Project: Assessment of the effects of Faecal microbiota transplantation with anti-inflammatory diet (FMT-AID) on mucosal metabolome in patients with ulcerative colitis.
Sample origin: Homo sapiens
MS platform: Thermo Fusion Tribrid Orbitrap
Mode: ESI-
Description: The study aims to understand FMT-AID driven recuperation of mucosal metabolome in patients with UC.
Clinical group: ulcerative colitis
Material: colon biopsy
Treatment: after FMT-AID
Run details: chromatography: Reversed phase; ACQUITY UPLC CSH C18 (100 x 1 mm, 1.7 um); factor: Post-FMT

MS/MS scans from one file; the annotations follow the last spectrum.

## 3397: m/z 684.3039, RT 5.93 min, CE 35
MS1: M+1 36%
396.2252[999] = C18H30N5O5-
242.1508[805] = C11H20N3O3-
189.0701[605]
145.0979[334] = C6H13N2O2-
684.3040[220] = C29H46N7O10S- precursor
198.1610[215] = C10H20N3O-
153.0667[201] = C7H9N2O2-
141.0666[176] = C6H9N2O2-
114.0557[164] = C5H8NO2-
99.0562[89] = C4H7N2O-
113.0717[87] = C5H9N2O-
171.0775[81] = C7H11N2O3-
110.0609[78] = C6H8NO-
99.0085[71] = C4H3O3-
211.0720[59] = C9H11N2O4-
512.4677[55]
561.5650[55]
170.0936[53] = C7H12N3O2-
213.8614[53]
167.0818[49] = C8H11N2O2-
255.1826[49] = C12H23N4O2-
67.8977[49]
499.7811[48]
163.0867[48] = C9H11N2O-
62.0918[45]
264.2303[44]
405.9343[44]
380.4455[43]
172.9609[43]
71.9796[43]
50.9525[40]
## 3408: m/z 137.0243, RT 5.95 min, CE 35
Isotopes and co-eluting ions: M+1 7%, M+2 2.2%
93.0343[999] = C6H5O- (CO2 lost)
137.0240[63] = C7H5O3- precursor
65.0394[32]
## 3439: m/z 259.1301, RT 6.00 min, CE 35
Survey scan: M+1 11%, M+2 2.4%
128.0350[999] = C5H6NO3-
130.0870[723] = C6H12NO2-
241.1193[122] = C11H17N2O4- (H2O lost)
223.1087[108] = C11H15N2O3- (2 H2O lost)
102.9486[103]
197.1293[100] = C10H17N2O2- (CH2O3 lost)
61.9881[84]
96.9694[64]
146.9383[57]
78.9589[53]
82.0295[52] = C4H4NO-
74.0246[40]
84.0453[31]
257.1819[30]
179.1191[30]
63.0733[29]
159.0628[29]
74.0559[28]
71.0364[27]
167.0799[26]
60.0352[25]
## 3568: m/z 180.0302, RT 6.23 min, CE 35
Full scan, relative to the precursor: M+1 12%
136.0402[999] = C7H6NO2- (CO2 lost)
149.9895[442]
149.9815[349]
134.0244[340] = C7H4NO2- (CH2O2 lost)
138.0192[334] = C6H4NO3- (C2H2O lost)
149.9980[318]
149.9728[305]
150.0051[260]
107.0373[231] = C6H5NO-•
180.0301[218] = C8H6NO4- precursor
108.0452[202] = C6H6NO- (C2O3 lost)
134.0467[199]
149.9649[191]
78.0347[191] = C5H4N-
112.9851[164]
## 3716: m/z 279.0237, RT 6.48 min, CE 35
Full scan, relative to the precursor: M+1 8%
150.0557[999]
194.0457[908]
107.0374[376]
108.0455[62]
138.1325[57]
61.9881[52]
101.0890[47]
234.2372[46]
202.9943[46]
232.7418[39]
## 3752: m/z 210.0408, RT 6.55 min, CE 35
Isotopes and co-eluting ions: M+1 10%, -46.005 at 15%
124.0400[999] = C6H6NO2- (C3H2O3 lost)
210.0405[256] = C9H8NO5- precursor
192.0301[133] = C9H6NO4- (H2O lost)
150.0197[111] = C7H4NO3- (C2H4O2 lost)
69.0342[86] = C4H5O-
166.0503[77] = C8H8NO3- (CO2 lost)
106.0297[66] = C6H4NO-
168.0303[66] = C7H6NO4- (C2H2O lost)
85.8986[61]
## 3840: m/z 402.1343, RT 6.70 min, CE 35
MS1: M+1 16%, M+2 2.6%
189.0701[999]
114.0558[181] = C5H8NO2-
287.0707[149] = C11H15N2O5S-
141.0666[134] = C6H9N2O2-
149.9858[117] = C3H4NO4S-
99.0562[104] = C4H7N2O-
149.9772[74]
147.0593[64] = C5H11N2OS-
149.9942[61]
150.0023[58] = C7H4NOS-
149.9684[53] = C2NO7-
150.0186[52] = C7H4NO3-
150.0112[50]
93.8900[49]
149.9606[42]
240.0501[40]
96.1034[37]
## 4395: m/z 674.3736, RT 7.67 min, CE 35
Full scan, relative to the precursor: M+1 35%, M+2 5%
130.0871[999] = C6H12NO2-
300.1675[716] = C12H22N5O4-
674.3730[618] = C29H52N7O11- precursor
570.3271[348] = C27H46N4O9-•
144.0773[273] = C5H10N3O2-
194.0934[263] = C9H12N3O2-
172.1088[253] = C7H14N3O2-
229.1555[248] = C11H21N2O3-
242.1875[225] = C12H24N3O2-
343.1978[219] = C15H27N4O5-
155.0826[188] = C7H11N2O2-
286.1773[178]
600.3348[174] = C26H46N7O9- (C3H6O2 lost)
87.0562[174] = C3H7N2O-
225.1359[159] = C10H17N4O2-
355.1984[159] = C16H27N4O5-
127.0510[132] = C5H7N2O2-
185.1658[118] = C10H21N2O-
282.1570[118] = C12H20N5O3-
442.2665[110] = C20H36N5O6-
73.0405[101] = C2H5N2O-
137.0720[96] = C7H9N2O-
269.1630[96]
382.1843[96] = C15H24N7O5-
582.3251[92] = C26H44N7O8- (C3H8O3 lost)
644.3603[81] = C28H50N7O10- (CH2O lost)
198.0882[80] = C8H12N3O3-
211.1455[75] = C11H19N2O2-
617.1884[70]
630.3484[66]
413.3279[65] = C25H41N4O-
116.0716[62] = C5H10NO2-
113.0351[59] = C4H5N2O2-
437.1785[56]
167.0829[56] = C8H11N2O2-
414.2374[54]
## 4404: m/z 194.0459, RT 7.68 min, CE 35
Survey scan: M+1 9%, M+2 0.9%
107.0374[999] = C6H5NO-•
150.0557[849] = C8H8NO2- (CO2 lost)
194.0456[187] = C9H8NO4- precursor
108.0452[79] = C6H6NO- (C3H2O3 lost)
104.9287[19]
132.0450[15]
## 4409: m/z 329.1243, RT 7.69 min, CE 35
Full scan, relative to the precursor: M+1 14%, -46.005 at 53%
163.0609[999] = C6H11O5-
101.0241[512] = C4H5O3-
283.1183[433] = C14H19O6- (CH2O2 lost)
59.0136[417] = C2H3O2-
71.0136[398] = C3H3O2-
102.9333[216]
146.9231[159]
85.0292[139] = C4H5O2-
73.0292[125] = C3H5O2-
113.0245[98] = C5H5O3-
290.8424[87]
150.0561[84]
255.3126[71]
194.0457[67]
100.9333[65]
290.8251[64]
62.9765[64]
58.8920[61]
174.9721[56]
69.0345[53] = C4H5O-
71.0759[52]
## 4446: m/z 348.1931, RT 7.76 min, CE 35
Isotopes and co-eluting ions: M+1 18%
348.1932[999] = C18H26N3O4- precursor
200.1401[828] = C9H18N3O2-
164.0716[775] = C9H10NO2-
87.0562[336] = C3H7N2O-
147.0448[210] = C9H7O2-
183.1136[180] = C9H15N2O2-
129.1029[179] = C6H13N2O-
54.9207[170]
195.0526[168] = C9H9NO4-•
94.1180[161]
215.1178[160] = C13H15N2O-
195.0414[159] = C8H7N2O4-
## 4475: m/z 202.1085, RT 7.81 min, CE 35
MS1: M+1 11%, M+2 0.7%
202.1083[999] = C9H16NO4- precursor
130.0870[483] = C6H12NO2- (C3H4O2 lost)
158.1183[371] = C8H16NO2- (CO2 lost)
114.0921[107] = C6H12NO- (C3H4O3 lost)
140.1079[75] = C8H14NO- (CH2O3 lost)
61.9881[72]
170.9994[37]
88.0402[35] = C3H6NO2-
82.9496[34]
112.8582[32]
115.9111[32]
140.0506[31]
179.9737[29]
139.8442[29]
147.8895[28]
149.1162[26]
## 4535: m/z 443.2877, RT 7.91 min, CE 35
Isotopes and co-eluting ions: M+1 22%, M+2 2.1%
399.2609[999] = C19H35N4O5- (C2H4O lost)
130.0870[961] = C6H12NO2-
129.1031[814] = C6H13N2O-
143.1187[278] = C7H15N2O-
242.1874[241] = C12H24N3O2-
268.1667[143] = C13H22N3O3-
187.1088[121] = C8H15N2O3-
443.2884[111] = C21H39N4O6- precursor
355.2718[100]
169.0980[84] = C8H13N2O2-
102.9566[66]
138.0557[56] = C7H8NO2-
167.0823[52] = C8H11N2O2-
73.0403[52] = C2H5N2O-
298.2502[50] = C16H32N3O2-
186.0175[47]
142.1042[44]
198.7724[43]
57.0364[43]
112.0761[42] = C6H10NO-
94.9739[41]
124.0861[39]
75.0289[38]
## 4600: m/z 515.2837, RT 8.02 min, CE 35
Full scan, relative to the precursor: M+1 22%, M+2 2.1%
116.0712[999] = C5H10NO2-
115.0510[846] = C4H7N2O2-
515.2834[557] = C22H39N6O8- precursor
174.9554[453]
468.2469[407]
73.0404[215] = C2H5N2O-
485.2724[181] = C21H37N6O7- (CH2O lost)
299.2446[154] = C15H31N4O2-
498.2573[147] = C22H36N5O8- (NH3 lost)
146.9612[135]
145.0612[130] = C5H9N2O3-
235.1087[116] = C12H15N2O3-
497.2727[115] = C22H37N6O7- (H2O lost)
61.9880[107]
242.9417[105]
58.0295[99] = C2H4NO-
133.8466[93]
392.7524[91]
209.1295[88] = C11H17N2O2-
176.0013[82]
127.0506[82] = C5H7N2O2-
105.9846[81]
97.0402[81] = C4H5N2O-
268.9945[81]
171.7892[80]
384.7106[76]
62.9100[75]
73.9471[69]
## 4670: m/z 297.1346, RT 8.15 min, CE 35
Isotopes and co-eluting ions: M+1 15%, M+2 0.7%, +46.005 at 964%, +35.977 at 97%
101.0241[999] = C4H5O3-
73.0292[976] = C3H5O2-
59.0136[942] = C2H3O2-
71.0135[831] = C3H3O2-
163.0607[630] = C6H11O5-
85.0293[619] = C4H5O2-
96.9598[353]
183.0119[304]
97.0292[271] = C5H5O2-
297.1349[224] = C15H21O6- precursor
79.9572[190]
89.0238[166] = C3H5O3-
69.0344[140] = C4H5O-
278.9353[135]
242.2046[126]
61.8902[120]
194.9962[115]
52.9389[107]
## 4694: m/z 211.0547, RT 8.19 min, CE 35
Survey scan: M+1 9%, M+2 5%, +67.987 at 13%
58.9958[999] = C2H3S-
184.0438[360] = C8H10NO2S- (HCN lost)
140.0536[317] = C7H10NS- (C2HNO2 lost)
68.0503[155] = C4H6N-
121.0655[71] = C8H9O- (CH2N2OS lost)
165.0551[61]
190.8955[48]
## 4710: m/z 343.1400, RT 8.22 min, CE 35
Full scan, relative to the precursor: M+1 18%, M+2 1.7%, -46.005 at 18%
163.0609[999] = C6H11O5-
297.1341[834] = C15H21O6- (CH2O2 lost)
101.0241[640] = C4H5O3-
71.0135[447] = C3H3O2-
59.0135[391] = C2H3O2-
73.0292[342] = C3H5O2-
85.0292[258] = C4H5O2-
97.0293[108]
89.0240[75] = C3H5O3-
113.0239[70] = C5H5O3-
115.0398[59] = C5H7O3-
69.0343[47] = C4H5O-
131.0346[35] = C5H7O4-
57.0343[32] = C3H5O-
145.0502[27] = C6H9O4-
161.0452[25] = C6H9O5-
95.0137[20]
127.0396[17] = C6H7O3-
55.0186[16]
133.0658[14]
103.0397[14] = C4H7O3-
220.9345[14]
247.1002[13]
113.0201[13]
298.1341[13]
101.1191[12]
## 4732: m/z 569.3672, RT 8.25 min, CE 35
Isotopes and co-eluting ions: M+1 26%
569.3664[999] = C27H49N6O7- precursor
130.0871[872] = C6H12NO2-
299.2086[430] = C14H27N4O3-
281.1981[344] = C14H25N4O2-
242.1873[238] = C12H24N3O2-
129.1029[216] = C6H13N2O-
229.1558[182] = C11H21N2O3-
87.0562[144] = C3H7N2O-
185.1657[144] = C10H21N2O-
186.1248[125] = C8H16N3O2-
169.0981[78] = C8H13N2O2-
286.1769[72] = C13H24N3O4-
128.0350[67] = C5H6NO3-
207.1504[61] = C12H19N2O-
193.1340[60] = C11H17N2O-
356.2293[59] = C16H30N5O4-
211.1452[56] = C11H19N2O2-
355.2715[51] = C18H35N4O3-
399.2605[45] = C19H35N4O5-
116.0711[42] = C5H10NO2-
171.0034[39]
135.9987[34]
250.1301[34]
241.8410[34]
73.0822[29]

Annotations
3397 (684.3039): Ion C29H46N7O10S-, likely [M-H]- of C29H47N7O10S; structure open.
Possible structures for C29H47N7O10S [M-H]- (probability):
- CSCCC(NC(C)=O)C(=O)NC(CC(=O)O)C(=O)N1CCCC1C(=O)NCC(=O)N1CCCC1C(=O)NC(CCCCN)C(=O)O (in silico) 0.19
- something else 0.81
3408 (137.0243): Ion C7H5O3-, likely [M-H]- of C7H6O3; structure open. Confidence 0.91.
Possible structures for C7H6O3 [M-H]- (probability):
- Salicylic acid, O=C(O)c1ccccc1O 0.27
- 4-Hydroxybenzoic acid, O=C(O)c1ccc(O)cc1 0.13
- 5-oxocyclohexa-1,3-diene-1-carboxylic acid, O=C1C=CC=C(C(=O)O)C1 0.04
- something else 0.56
3439 (259.1301): The ion is C11H19N2O5-. Likely class: Carboxylic acids and derivatives. Confidence 1.00.
3568 (180.0302): The ion is C8H6NO4-.
3716 (279.0237): No annotation.
3752 (210.0408): The ion is C9H8NO5-.
3840 (402.1343): Ion C16H24N3O7S-, likely [M-H]- of C16H25N3O7S; structure open. Confidence 0.96.
Possible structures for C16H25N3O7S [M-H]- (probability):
- CSCCC(NC(C)=O)C(=O)NC(CC(=O)O)C(=O)N1CCCC1C(=O)O (in silico) 0.23
- something else 0.77
4395 (674.3736): The ion is C29H52N7O11-. Confidence 0.96.
4404 (194.0459): The ion is C9H8NO4-. Confidence 1.00.
4409 (329.1243): The ion is C15H21O8-. Confidence 1.00.
4446 (348.1931): The ion is C18H26N3O4-.
4475 (202.1085): The ion is C9H16NO4-. Confidence 1.00.
4535 (443.2877): Ion C21H39N4O6-, likely [M-H]- of C21H40N4O6; structure open.
4600 (515.2837): The ion is C22H39N6O8-.
4670 (297.1346): The ion is C15H21O6-. Confidence 1.00.
4694 (211.0547): Ion C9H11N2O2S-, likely [M-H]- of C9H12N2O2S; structure open. Likely class: Carboxylic acids and derivatives. Confidence 0.97.
4710 (343.1400): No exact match. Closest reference: 2-Phenylethyl D-rutinoside, CC1OC(OCC2OC(OCCc3ccccc3)C(O)C(O)C2O)C(O)C(O)C1O ([M+HCOO]- 475.1821), shifted by -132.0423 (-C5H8O4). Ion C16H23O8-, neutral C15H22O6. The formula is firmer than the structure.
4732 (569.3672): Ion C27H49N6O7-, likely [M-H]- of C27H50N6O7; structure open.
